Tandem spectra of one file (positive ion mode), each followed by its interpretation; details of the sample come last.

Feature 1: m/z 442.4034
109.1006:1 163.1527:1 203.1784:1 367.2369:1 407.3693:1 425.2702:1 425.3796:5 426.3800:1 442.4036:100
Composition C30H52NO+; not identified further. Eluted at 3.3 min.
Peak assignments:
109.1006 C8H13+
425.3796 C30H49O+
442.4036 C30H52NO+ precursor

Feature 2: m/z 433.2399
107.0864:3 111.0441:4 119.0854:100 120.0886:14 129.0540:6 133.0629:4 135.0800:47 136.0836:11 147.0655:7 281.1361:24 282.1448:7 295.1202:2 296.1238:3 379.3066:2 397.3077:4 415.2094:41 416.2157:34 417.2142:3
No annotation. Eluted at 3.5 min.

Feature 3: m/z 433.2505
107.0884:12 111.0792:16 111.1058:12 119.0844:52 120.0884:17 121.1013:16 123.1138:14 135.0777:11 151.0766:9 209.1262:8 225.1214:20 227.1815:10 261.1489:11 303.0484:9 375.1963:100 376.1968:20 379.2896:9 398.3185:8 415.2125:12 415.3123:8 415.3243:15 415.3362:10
Unassigned. Eluted at 4.0 min.

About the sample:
Source given for the study: eudicotyledons
MS platform: Maxis II q-TOF
Preparation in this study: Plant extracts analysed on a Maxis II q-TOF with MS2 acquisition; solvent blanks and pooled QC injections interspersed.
Project: Various plant parts
MassIVE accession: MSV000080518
